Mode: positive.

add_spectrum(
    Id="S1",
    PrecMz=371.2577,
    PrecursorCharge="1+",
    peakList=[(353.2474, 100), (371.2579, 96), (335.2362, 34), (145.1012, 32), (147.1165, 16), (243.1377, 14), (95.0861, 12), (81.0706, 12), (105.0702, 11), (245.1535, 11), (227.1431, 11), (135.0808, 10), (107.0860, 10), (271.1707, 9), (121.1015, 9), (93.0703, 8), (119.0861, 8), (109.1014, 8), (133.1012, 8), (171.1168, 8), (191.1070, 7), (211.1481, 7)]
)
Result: Composition C24H35O3+; not identified further. Likely class: Steroids and steroid derivatives. Confidence 1.00. Retention time: 4.1 min.

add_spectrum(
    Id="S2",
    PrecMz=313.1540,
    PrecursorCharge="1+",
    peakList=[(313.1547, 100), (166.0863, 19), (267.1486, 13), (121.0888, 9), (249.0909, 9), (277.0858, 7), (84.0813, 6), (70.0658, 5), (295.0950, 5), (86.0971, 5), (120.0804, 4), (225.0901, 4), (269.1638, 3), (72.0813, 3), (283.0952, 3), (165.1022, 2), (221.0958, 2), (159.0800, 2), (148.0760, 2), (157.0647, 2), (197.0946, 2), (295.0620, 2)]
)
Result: Composition C18H21N2O3+; not identified further. Confidence 0.99. Retention time: 2.4 min.

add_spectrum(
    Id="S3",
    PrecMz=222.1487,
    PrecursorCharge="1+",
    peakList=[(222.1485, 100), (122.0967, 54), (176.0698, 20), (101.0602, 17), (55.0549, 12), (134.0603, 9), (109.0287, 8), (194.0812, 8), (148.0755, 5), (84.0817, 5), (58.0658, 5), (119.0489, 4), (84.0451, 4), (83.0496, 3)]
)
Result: Composition C13H20NO2+; not identified further. Confidence 0.99. Retention time: 0.8 min.

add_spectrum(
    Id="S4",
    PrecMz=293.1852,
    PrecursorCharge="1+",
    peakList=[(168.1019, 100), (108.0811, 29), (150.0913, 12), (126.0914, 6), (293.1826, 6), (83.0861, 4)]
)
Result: Composition C16H25N2O3+; not identified further. Confidence 0.98. Retention time: 3.8 min.

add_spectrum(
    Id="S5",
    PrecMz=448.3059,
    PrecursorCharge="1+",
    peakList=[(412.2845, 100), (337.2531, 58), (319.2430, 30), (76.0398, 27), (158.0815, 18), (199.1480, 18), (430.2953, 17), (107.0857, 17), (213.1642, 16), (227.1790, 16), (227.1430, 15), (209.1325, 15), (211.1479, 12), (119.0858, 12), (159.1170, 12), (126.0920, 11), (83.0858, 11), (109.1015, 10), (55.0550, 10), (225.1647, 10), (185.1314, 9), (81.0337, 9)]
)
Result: Composition C26H42NO5+; not identified further. Likely class: Steroids and steroid derivatives. Confidence 1.00. Retention time: 3.9 min.

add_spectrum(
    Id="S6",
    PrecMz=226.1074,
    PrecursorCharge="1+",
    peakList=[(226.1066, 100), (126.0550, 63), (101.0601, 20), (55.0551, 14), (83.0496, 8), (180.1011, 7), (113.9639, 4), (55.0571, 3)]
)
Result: C11H16NO4+; most likely C11H15NO4 as [M+H]+. No structure assigned. Confidence 0.93. Retention time: 1.2 min.
Possible structures for C11H15NO4 [M+H]+ (probability): 5-(3-hydroxy-2-methyl-4-oxo-1-pyridinyl)pentanoic acid, Cc1c(O)c(=O)ccn1CCCCC(=O)O 16% | Cc1cc(O)cc(=O)n1CCCCC(=O)O (in silico) 6% | not listed 78%

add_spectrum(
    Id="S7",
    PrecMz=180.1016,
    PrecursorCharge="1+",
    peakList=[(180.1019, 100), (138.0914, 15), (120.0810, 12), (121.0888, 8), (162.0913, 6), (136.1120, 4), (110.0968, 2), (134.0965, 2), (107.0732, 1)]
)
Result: Composition C10H14NO2+; not identified further. Confidence 0.99. Retention time: 3.3 min.

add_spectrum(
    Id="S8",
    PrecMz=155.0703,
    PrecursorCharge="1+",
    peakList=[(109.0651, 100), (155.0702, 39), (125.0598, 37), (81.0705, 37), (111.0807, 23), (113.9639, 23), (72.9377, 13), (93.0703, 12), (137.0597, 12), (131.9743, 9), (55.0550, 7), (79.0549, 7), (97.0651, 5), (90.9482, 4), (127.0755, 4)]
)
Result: Composition C8H11O3+; not identified further. Confidence 0.99. Retention time: 1.3 min.

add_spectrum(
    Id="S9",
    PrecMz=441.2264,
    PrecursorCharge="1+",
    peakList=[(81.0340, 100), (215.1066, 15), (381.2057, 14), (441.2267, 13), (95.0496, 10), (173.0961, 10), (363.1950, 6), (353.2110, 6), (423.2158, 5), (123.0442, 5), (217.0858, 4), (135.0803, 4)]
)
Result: Composition C26H33O6+; not identified further. Confidence 0.97. Retention time: 4.0 min.

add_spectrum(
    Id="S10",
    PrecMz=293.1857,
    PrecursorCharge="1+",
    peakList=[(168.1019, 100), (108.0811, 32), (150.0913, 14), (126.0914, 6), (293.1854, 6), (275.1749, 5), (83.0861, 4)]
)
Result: Composition C16H25N2O3+; not identified further. Confidence 0.98. Retention time: 3.3 min.

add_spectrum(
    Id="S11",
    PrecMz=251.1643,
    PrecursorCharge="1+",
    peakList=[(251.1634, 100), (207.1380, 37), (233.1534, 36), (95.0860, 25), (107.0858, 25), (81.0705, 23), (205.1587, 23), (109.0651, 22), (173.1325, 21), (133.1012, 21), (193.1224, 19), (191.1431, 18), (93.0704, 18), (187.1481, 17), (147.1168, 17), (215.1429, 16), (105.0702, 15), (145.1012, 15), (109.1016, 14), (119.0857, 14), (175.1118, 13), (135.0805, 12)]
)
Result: Composition C15H23O3+; not identified further. Confidence 1.00. Retention time: 2.3 min.

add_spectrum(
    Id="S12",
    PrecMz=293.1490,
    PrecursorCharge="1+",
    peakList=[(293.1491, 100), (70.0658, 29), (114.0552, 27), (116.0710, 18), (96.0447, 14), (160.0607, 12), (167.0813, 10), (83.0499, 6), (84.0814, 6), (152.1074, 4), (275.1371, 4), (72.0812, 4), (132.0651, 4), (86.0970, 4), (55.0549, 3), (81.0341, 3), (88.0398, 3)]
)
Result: Composition C15H21N2O4+; not identified further. Likely class: Carboxylic acids and derivatives. Confidence 0.99. Retention time: 0.8 min.
Possible structures for C15H20N2O4 [M+H]+ (probability): O=C(O)C1CCCN1C(=O)CCCCn1ccccc1=O 17% | not listed 83%

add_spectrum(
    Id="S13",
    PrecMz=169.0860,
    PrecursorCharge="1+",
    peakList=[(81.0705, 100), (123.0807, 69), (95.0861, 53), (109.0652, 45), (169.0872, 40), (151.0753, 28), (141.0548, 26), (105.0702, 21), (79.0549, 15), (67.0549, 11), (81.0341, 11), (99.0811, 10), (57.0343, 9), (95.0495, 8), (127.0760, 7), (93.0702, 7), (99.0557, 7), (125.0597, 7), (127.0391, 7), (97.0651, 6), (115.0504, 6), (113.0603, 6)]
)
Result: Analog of Terrein (CCCC1CC(=O)C(=O)C1=O); mass difference +14.0157, +CH2. (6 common, 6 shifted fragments) Likely C9H12O3, observed as [M+H]+. The scaffold is a hypothesis. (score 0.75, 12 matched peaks). Retention time: 1.3 min.

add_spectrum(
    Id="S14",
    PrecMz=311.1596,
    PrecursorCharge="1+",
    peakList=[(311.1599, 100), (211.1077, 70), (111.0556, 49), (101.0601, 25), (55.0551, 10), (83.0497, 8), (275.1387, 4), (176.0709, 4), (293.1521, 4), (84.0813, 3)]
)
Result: Ion formula probably C15H23N2O5+. This ion alone may not settle the call. Confidence 0.77. Retention time: 1.0 min.

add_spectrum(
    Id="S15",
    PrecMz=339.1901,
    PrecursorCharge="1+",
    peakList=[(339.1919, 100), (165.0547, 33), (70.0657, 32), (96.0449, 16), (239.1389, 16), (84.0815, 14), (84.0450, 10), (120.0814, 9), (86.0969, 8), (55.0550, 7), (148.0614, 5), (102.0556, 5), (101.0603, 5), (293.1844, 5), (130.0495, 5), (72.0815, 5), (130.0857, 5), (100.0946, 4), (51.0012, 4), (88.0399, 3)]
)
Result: Composition C17H27N2O5+; not identified further. Confidence 0.97. Retention time: 2.0 min.

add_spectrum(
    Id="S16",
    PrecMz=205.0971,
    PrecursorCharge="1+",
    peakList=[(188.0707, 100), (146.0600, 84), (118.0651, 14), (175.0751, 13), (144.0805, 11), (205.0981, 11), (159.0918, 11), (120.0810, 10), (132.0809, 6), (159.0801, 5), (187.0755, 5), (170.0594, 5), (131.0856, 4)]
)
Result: C11H12N2O2, seen as [M+H]+. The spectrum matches Tryptophan, NC(Cc1c[nH]c2ccccc12)C(=O)O (MSI level 2). Could also be O=C(O)CNCc1c[nH]c2ccccc12. Class: Organoheterocyclic compounds / Indoles and derivatives. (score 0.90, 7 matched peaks). Retention time: 0.8 min.

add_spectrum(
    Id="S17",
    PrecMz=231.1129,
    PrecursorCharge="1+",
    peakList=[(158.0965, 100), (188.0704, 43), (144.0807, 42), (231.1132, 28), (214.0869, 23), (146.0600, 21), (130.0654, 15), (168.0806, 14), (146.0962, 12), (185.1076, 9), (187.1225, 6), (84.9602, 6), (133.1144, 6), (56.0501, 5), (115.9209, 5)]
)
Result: Tetrahydroharman-3-carboxylic acid, C13H14N2O2, [M+H]+, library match (level 2). SMILES CC1NC(C(=O)O)Cc2c1[nH]c1ccccc21. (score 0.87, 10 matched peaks). Retention time: 1.6 min.

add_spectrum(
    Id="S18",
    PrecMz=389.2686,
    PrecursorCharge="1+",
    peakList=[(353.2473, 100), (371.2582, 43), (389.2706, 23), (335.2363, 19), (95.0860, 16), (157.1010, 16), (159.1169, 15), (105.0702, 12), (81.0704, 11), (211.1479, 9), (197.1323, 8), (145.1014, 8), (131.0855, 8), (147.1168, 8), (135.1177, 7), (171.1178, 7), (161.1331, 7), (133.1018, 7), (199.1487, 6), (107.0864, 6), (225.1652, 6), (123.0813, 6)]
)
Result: Composition C24H37O4+; not identified further. Likely class: Steroids and steroid derivatives. Confidence 1.00. Retention time: 3.9 min.

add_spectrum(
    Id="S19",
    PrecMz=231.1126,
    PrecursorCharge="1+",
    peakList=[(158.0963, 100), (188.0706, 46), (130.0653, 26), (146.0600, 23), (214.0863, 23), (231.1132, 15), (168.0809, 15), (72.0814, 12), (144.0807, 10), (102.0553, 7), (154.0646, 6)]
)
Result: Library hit: Tetrahydroharman-3-carboxylic acid; C13H14N2O2; [M+H]+; CC1NC(C(=O)O)Cc2c1[nH]c1ccccc21. Belongs to Alkaloids and derivatives > Harmala alkaloids. Retention time: 1.9 min.

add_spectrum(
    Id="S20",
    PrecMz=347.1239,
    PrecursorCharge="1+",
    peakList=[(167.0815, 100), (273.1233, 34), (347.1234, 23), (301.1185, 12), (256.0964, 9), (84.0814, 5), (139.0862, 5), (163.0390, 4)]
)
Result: C17H19N2O6+; most likely C17H18N2O6 as [M+H]+. No structure assigned. Confidence 0.95. Retention time: 1.0 min.

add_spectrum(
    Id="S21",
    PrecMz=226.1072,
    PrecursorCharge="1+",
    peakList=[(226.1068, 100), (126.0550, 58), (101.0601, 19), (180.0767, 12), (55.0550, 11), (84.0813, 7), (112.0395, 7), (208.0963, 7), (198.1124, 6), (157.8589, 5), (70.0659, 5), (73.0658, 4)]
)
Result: Ion formula probably C11H16NO4+. This ion alone may not settle the call. Confidence 0.71. Retention time: 2.0 min.

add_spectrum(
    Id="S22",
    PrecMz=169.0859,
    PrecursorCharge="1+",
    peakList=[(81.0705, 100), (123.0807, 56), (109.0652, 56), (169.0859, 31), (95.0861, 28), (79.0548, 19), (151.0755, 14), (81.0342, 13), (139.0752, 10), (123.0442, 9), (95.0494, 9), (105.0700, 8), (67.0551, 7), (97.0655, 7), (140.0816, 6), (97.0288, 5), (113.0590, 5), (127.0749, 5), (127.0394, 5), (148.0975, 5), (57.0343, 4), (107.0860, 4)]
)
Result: Level 3: related to the [M+H]+ ion of Terrein, CCCC1CC(=O)C(=O)C1=O, with +CH2 (+14.0157 Da). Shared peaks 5, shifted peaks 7. Likely C9H12O3, observed as [M+H]+. The scaffold is a hypothesis. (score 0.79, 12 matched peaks). Retention time: 1.1 min.

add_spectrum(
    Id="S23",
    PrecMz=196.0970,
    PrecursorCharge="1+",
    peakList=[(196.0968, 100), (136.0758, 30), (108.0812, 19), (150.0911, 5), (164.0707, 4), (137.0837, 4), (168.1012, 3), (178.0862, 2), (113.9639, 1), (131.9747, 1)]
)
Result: Composition C10H14NO3+; not identified further. Confidence 0.98. Retention time: 2.6 min.

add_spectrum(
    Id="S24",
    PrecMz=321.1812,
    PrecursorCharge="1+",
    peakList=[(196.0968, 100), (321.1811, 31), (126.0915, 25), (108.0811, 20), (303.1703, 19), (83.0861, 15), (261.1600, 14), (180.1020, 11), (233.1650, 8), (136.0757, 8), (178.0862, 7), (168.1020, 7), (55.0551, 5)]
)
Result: Ion formula probably C17H25N2O4+. Confidence 0.81. Retention time: 2.9 min.

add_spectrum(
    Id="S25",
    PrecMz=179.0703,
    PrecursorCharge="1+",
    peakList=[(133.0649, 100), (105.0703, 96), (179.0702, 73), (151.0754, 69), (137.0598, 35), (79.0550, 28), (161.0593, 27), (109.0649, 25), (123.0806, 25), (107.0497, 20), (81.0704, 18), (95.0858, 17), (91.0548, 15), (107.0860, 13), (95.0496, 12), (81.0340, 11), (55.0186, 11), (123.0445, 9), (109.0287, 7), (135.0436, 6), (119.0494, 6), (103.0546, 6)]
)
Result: Composition C10H11O3+; not identified further. Confidence 1.00. Retention time: 1.3 min.

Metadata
Source: Homo sapiens
Acquired on: Q Exactive
Study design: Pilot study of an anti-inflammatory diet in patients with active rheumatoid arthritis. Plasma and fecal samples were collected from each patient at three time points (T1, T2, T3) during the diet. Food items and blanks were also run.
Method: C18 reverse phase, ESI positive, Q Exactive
Extract: methanol-water (1:1)
Time: visit T2
Clinical group: rheumatoid arthritis
Treatment: anti-inflammatory diet
Material: feces
Study: Pilot Anti-inflammatory Diet in Rheumatoid Arthritis Patients with Active Disease
MassIVE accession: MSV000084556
